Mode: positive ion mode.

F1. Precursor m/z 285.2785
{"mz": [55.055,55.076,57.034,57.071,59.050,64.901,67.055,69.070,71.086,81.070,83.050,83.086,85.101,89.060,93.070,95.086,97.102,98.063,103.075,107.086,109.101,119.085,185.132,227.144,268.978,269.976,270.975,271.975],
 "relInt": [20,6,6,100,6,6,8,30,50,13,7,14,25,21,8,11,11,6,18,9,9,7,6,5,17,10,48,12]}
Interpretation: Likely formula C18H36O2 ([M+H]+, ion C18H37O2+). (p = 0.97). Elutes at 0.5 min.
Fragment ions: m/z 55.055 C4H7+; m/z 57.034 C3H5O+; m/z 57.071 C4H9+; m/z 59.050 C3H7O+; m/z 67.055 C5H7+; m/z 69.070 C5H9+; m/z 71.086 C5H11+; m/z 81.070 C6H9+; m/z 83.050 C5H7O+; m/z 83.086 C6H11+; m/z 85.101 C6H13+; m/z 93.070 C7H9+; m/z 95.086 C7H11+; m/z 97.102 C7H13+; m/z 103.075 C5H11O2+; m/z 107.086 C8H11+; m/z 109.101 C8H13+

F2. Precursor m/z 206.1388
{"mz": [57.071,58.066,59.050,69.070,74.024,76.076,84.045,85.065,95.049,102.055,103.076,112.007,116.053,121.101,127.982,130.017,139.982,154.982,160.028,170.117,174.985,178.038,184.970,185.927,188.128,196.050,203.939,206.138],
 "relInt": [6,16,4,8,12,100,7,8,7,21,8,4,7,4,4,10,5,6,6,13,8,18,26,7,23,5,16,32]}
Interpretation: Likely formula C9H19NO4 ([M+H]+, ion C9H20NO4+). (p = 0.96). Elutes at 0.6 min.
Ranked candidates for C9H19NO4 [M+H]+: Dexpanthenol, CC(C)(CO)C(O)C(=O)NCCCO: 48%; CC(O)CNC(=O)C(O)C(C)(C)CO (in silico): 4%; 4,4-dihydroxy-N-(3-hydroxypropyl)-3,3-dimethylbutanamide, CC(C)(CC(=O)NCCCO)C(O)O: 3%; other: 45%
Fragment ions: m/z 57.071 C4H9+; m/z 58.066 C3H8N+; m/z 59.050 C3H7O+; m/z 69.070 C5H9+; m/z 74.024 C2H4NO2+; m/z 76.076 C3H10NO+; m/z 84.045 C4H6NO+; m/z 85.065 C5H9O+; m/z 95.049 C6H7O+; m/z 102.055 C4H8NO2+; m/z 103.076 C5H11O2+; m/z 170.117 C9H16NO2+ (2 H2O lost); m/z 188.128 C9H18NO3+ (H2O lost); m/z 206.138 C9H20NO4+ (precursor)

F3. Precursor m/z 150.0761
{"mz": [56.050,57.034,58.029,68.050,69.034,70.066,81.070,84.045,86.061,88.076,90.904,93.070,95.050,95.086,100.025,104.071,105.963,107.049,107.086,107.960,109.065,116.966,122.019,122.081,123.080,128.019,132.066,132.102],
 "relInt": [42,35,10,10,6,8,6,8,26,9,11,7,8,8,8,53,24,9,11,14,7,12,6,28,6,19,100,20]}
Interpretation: Likely formula C5H11NO4 ([M+H]+, ion C5H12NO4+). (p = 0.91). Elutes at 0.6 min.
Fragment ions: m/z 56.050 C3H6N+ (C2H6O4 lost); m/z 57.034 C3H5O+ (C2H7NO3 lost); m/z 58.029 C2H4NO+ (C3H8O3 lost); m/z 68.050 C4H6N+ (CH6O4 lost); m/z 69.034 C4H5O+ (CH7NO3 lost); m/z 70.066 C4H8N+ (CH4O4 lost); m/z 84.045 C4H6NO+ (CH6O3 lost); m/z 86.061 C4H8NO+ (CH2O2 + H2O lost); m/z 88.076 C4H10NO+ (CH2O3 lost); m/z 104.071 C4H10NO2+ (CH2O2 lost); m/z 122.081 C4H12NO3+ (CO lost); m/z 132.066 C5H10NO3+ (H2O lost)

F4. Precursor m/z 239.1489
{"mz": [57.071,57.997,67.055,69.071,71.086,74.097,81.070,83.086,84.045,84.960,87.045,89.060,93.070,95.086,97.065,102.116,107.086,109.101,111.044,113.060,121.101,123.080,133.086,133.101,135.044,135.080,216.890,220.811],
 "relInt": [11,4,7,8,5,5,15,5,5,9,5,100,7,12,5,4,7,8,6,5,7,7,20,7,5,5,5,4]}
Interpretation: Likely formula C10H22O6 ([M+H]+, ion C10H23O6+). (p = 0.98). Elutes at 0.9 min.
Ranked candidates for C10H22O6 [M+H]+: pentaethylene glycol, OCCOCCOCCOCCOCCO: 20%; other: 80%
Fragment ions: m/z 57.071 C4H9+; m/z 67.055 C5H7+; m/z 69.071 C5H9+; m/z 71.086 C5H11+; m/z 81.070 C6H9+; m/z 83.086 C6H11+; m/z 87.045 C4H7O2+; m/z 89.060 C4H9O2+; m/z 93.070 C7H9+; m/z 95.086 C7H11+; m/z 97.065 C6H9O+; m/z 107.086 C8H11+; m/z 109.101 C8H13+; m/z 111.044 C6H7O2+; m/z 113.060 C6H9O2+; m/z 123.080 C8H11O+; m/z 135.080 C9H11O+

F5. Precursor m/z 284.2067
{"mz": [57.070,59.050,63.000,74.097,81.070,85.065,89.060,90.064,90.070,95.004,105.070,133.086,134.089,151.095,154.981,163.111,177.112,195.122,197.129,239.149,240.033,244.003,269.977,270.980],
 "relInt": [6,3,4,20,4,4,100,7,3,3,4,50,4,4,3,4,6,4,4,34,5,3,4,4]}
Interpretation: Ion formula C12H30NO6+; adduct and structure open. Likely class: Organooxygen compounds. (p = 0.98). Elutes at 1.0 min.
Fragment ions: m/z 57.070 C4H9+; m/z 85.065 C5H9O+; m/z 89.060 C4H9O2+; m/z 105.070 C8H9+; m/z 239.149 C10H23O6+ (C2H7N lost)

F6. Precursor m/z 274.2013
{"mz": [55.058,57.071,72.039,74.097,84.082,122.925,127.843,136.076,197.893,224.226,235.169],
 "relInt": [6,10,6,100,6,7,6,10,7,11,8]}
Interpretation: Ion formula C14H28NO4+; adduct and structure open. (p = 0.94). Elutes at 1.0 min.
Ranked candidates: CCCCN(C(=O)OC(C)(C)C)C(=O)OC(C)(C)C as [M+H]+: 11%; CC1CC(C)(C)CC2(C(=O)OC(C)(C)C)OOC12 as [M+NH4]+: 5%; other: 84%
Fragment ions: m/z 57.071 C4H9+; m/z 74.097 C4H12N+; m/z 136.076 C8H10NO+

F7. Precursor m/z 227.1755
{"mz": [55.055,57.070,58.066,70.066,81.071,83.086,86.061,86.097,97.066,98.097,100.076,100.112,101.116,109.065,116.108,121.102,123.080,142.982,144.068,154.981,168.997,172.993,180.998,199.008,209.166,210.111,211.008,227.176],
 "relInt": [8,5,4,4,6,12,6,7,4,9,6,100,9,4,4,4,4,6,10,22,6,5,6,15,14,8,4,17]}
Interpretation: Ion formula C12H23N2O2+; adduct and structure open. (p = 0.93). Elutes at 1.2 min.
Fragment ions: m/z 55.055 C4H7+; m/z 57.070 C4H9+; m/z 58.066 C3H8N+; m/z 81.071 C6H9+; m/z 83.086 C6H11+; m/z 86.061 C4H8NO+; m/z 86.097 C5H12N+; m/z 98.097 C6H12N+; m/z 100.076 C5H10NO+; m/z 100.112 C6H14N+; m/z 209.166 C12H21N2O+ (H2O lost); m/z 227.176 C12H23N2O2+ (precursor)

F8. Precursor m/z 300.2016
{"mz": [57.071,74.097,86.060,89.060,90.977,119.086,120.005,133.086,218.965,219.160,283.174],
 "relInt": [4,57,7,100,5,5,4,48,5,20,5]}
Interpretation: Ion formula C12H30NO7+; adduct and structure open. Likely class: Organooxygen compounds. (p = 1.00). Elutes at 1.3 min.
Fragment ions: m/z 89.060 C4H9O2+; m/z 119.086 C9H11+

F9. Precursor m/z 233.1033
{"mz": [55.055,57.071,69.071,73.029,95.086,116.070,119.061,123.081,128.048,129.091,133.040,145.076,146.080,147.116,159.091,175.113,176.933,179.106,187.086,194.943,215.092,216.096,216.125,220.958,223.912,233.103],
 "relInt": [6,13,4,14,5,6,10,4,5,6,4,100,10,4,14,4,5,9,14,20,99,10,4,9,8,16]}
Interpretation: Likely formula C11H12N4O2 ([M+H]+, ion C11H13N4O2+). (p = 0.97). Elutes at 1.3 min.
Ranked candidates for C11H12N4O2 [M+H]+: 3-[1-(4-aminophenyl)triazol-4-yl]propanoic acid, Nc1ccc(-n2cc(CCC(=O)O)nn2)cc1: 10%; other: 90%
Fragment ions: m/z 55.055 C4H7+; m/z 57.071 C4H9+; m/z 69.071 C5H9+; m/z 73.029 C3H5O2+; m/z 95.086 C7H11+; m/z 116.070 C5H10NO2+; m/z 119.061 C7H7N2+; m/z 123.081 C8H11O+; m/z 145.076 C9H9N2+ (C2H4N2O2 lost); m/z 159.091 C10H11N2+ (CH2N2O2 lost); m/z 215.092 C11H11N4O+ (H2O lost); m/z 233.103 C11H13N4O2+ (precursor)

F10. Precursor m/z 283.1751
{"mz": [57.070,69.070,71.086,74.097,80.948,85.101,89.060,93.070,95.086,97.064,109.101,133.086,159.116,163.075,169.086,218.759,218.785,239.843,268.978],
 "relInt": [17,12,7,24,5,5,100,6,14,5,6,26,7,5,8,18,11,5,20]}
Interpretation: Likely formula C12H26O7 ([M+H]+, ion C12H27O7+). Likely class: Organooxygen compounds. (p = 0.92). Elutes at 1.3 min.
Ranked candidates for C12H26O7 [M+H]+: Hexaethylene glycol, OCCOCCOCCOCCOCCOCCO: 43%; other: 57%
Fragment ions: m/z 57.070 C4H9+; m/z 69.070 C5H9+; m/z 71.086 C5H11+; m/z 85.101 C6H13+; m/z 89.060 C4H9O2+; m/z 93.070 C7H9+; m/z 95.086 C7H11+; m/z 97.064 C6H9O+; m/z 109.101 C8H13+; m/z 169.086 C9H13O3+

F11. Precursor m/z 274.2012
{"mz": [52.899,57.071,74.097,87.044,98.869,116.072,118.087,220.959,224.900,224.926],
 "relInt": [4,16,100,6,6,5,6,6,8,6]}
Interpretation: Ion formula C14H28NO4+; adduct and structure open. (p = 0.96). Elutes at 1.4 min.
Ranked candidates for C14H27NO4 [M+H]+: CCCCN(C(=O)OC(C)(C)C)C(=O)OC(C)(C)C: 11%; other: 89%
Fragment ions: m/z 57.071 C4H9+; m/z 74.097 C4H12N+; m/z 87.044 C4H7O2+; m/z 118.087 C5H12NO2+

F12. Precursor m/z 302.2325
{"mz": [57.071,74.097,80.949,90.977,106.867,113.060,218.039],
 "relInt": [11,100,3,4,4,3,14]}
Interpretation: Ion formula C16H32NO4+; adduct and structure open. (p = 0.93). Elutes at 1.5 min.
Fragment ions: m/z 57.071 C4H9+; m/z 74.097 C4H12N+

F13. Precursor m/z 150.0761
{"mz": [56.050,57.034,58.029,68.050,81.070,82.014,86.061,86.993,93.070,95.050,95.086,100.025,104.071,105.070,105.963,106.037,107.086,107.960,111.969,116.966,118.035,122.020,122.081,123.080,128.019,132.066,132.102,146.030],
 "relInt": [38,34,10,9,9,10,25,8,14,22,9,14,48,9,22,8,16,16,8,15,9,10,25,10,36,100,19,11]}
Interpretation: Likely formula C5H11NO4 ([M+H]+, ion C5H12NO4+). (p = 0.92). Elutes at 1.6 min.
Fragment ions: m/z 56.050 C3H6N+ (C2H6O4 lost); m/z 57.034 C3H5O+ (C2H7NO3 lost); m/z 58.029 C2H4NO+ (C3H8O3 lost); m/z 68.050 C4H6N+ (CH6O4 lost); m/z 86.061 C4H8NO+ (CH2O2 + H2O lost); m/z 104.071 C4H10NO2+ (CH2O2 lost); m/z 122.081 C4H12NO3+ (CO lost); m/z 132.066 C5H10NO3+ (H2O lost)

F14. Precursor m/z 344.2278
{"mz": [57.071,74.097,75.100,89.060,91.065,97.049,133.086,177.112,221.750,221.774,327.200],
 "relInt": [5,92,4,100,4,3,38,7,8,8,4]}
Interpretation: Ion formula C14H34NO8+; adduct and structure open. Likely class: Organooxygen compounds. (p = 1.00). Elutes at 1.6 min.
Fragment ions: m/z 57.071 C4H9+; m/z 89.060 C4H9O2+; m/z 177.112 C8H17O4+

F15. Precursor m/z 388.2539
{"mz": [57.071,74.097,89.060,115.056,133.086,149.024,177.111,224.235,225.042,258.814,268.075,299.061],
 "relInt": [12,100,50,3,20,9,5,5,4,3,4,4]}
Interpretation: Ion formula C16H38NO9+; adduct and structure open. Likely class: Organooxygen compounds. (p = 0.91). Elutes at 1.7 min.
Fragment ions: m/z 57.071 C4H9+; m/z 89.060 C4H9O2+; m/z 149.024 C8H5O3+; m/z 177.111 C8H17O4+

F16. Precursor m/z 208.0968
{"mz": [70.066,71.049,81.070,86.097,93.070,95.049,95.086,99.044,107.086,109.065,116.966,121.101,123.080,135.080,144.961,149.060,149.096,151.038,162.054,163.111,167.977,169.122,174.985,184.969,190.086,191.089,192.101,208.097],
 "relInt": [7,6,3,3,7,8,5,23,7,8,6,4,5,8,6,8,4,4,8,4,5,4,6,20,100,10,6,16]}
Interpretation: Ion formula C11H14NO3+; adduct and structure open. (p = 0.99). Elutes at 1.7 min.
Fragment ions: m/z 70.066 C4H8N+; m/z 71.049 C4H7O+; m/z 93.070 C7H9+; m/z 95.049 C6H7O+; m/z 95.086 C7H11+; m/z 99.044 C5H7O2+; m/z 107.086 C8H11+; m/z 109.065 C7H9O+ (C4H5NO2 lost); m/z 123.080 C8H11O+ (C3H3NO2 lost); m/z 135.080 C9H11O+ (C2H3NO2 lost); m/z 149.060 C9H9O2+ (C2H5NO lost); m/z 149.096 C10H13O+ (CHNO2 lost); m/z 151.038 C8H7O3+ (C3H7N lost); m/z 162.054 C9H8NO2+ (C2H6O lost); m/z 190.086 C11H12NO2+ (H2O lost); m/z 208.097 C11H14NO3+ (precursor)

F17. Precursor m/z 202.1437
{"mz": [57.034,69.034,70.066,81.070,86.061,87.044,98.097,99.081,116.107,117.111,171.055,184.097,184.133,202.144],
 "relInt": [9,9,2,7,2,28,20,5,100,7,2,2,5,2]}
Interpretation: Ion formula C10H20NO3+; adduct and structure open. (p = 0.96). Elutes at 1.7 min.
Fragment ions: m/z 57.034 C3H5O+; m/z 69.034 C4H5O+; m/z 81.070 C6H9+; m/z 87.044 C4H7O2+; m/z 98.097 C6H12N+; m/z 99.081 C6H11O+; m/z 116.107 C6H14NO+ (C4H6O2 lost); m/z 184.133 C10H18NO2+ (H2O lost); m/z 202.144 C10H20NO3+ (precursor)

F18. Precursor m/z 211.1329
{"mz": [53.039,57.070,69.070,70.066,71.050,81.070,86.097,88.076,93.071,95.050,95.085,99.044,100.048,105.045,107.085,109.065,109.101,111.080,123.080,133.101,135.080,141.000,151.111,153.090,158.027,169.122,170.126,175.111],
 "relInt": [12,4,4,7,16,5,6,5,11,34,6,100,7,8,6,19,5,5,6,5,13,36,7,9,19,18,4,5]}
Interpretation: Ion formula C12H19O3+; adduct and structure open. (p = 1.00). Elutes at 1.8 min.
Fragment ions: m/z 53.039 C4H5+; m/z 57.070 C4H9+; m/z 69.070 C5H9+; m/z 71.050 C4H7O+; m/z 81.070 C6H9+; m/z 93.071 C7H9+; m/z 95.050 C6H7O+; m/z 95.085 C7H11+; m/z 99.044 C5H7O2+; m/z 107.085 C8H11+; m/z 109.065 C7H9O+; m/z 109.101 C8H13+; m/z 111.080 C7H11O+; m/z 123.080 C8H11O+ (C4H8O2 lost); m/z 135.080 C9H11O+ (C3H8O2 lost); m/z 151.111 C10H15O+ (C2H4O2 lost); m/z 153.090 C9H13O2+ (C3H6O lost); m/z 169.122 C10H17O2+ (C2H2O lost); m/z 175.111 C12H15O+ (2 H2O lost)

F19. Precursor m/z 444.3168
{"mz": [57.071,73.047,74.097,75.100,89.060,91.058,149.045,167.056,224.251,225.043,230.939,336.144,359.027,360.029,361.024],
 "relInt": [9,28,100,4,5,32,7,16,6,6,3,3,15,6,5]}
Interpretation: No annotation. Elutes at 1.9 min.

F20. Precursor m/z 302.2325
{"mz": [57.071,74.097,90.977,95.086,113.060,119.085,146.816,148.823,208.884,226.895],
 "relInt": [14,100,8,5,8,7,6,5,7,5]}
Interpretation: Ion formula C16H32NO4+; adduct and structure open. (p = 0.95). Elutes at 1.9 min.
Fragment ions: m/z 57.071 C4H9+; m/z 74.097 C4H12N+; m/z 95.086 C7H11+; m/z 113.060 C6H9O2+; m/z 119.085 C9H11+

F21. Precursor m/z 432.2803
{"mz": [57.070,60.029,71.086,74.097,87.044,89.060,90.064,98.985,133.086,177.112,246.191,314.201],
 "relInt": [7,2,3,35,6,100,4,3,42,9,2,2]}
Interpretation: Ion formula C18H42NO10+; adduct and structure open. Likely class: Organooxygen compounds. (p = 1.00). Elutes at 2.1 min.
Fragment ions: m/z 57.070 C4H9+; m/z 87.044 C4H7O2+; m/z 89.060 C4H9O2+; m/z 177.112 C8H17O4+

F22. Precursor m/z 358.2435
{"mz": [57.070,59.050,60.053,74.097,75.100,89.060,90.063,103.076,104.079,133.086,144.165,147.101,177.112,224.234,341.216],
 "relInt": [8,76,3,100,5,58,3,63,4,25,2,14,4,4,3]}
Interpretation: Ion formula C15H36NO8+; adduct and structure open. Likely class: Organooxygen compounds. (p = 1.00). Elutes at 2.2 min.
Fragment ions: m/z 57.070 C4H9+; m/z 59.050 C3H7O+; m/z 89.060 C4H9O2+; m/z 103.076 C5H11O2+; m/z 147.101 C7H15O3+; m/z 177.112 C8H17O4+

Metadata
Source given for the study: environmental samples
MS platform: Q Exactive HF
Preparation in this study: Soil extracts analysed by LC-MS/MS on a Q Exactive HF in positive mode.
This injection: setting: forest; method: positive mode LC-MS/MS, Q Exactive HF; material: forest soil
Dataset: Tuebingen Forest Soil Meta-Metabolome
Accession: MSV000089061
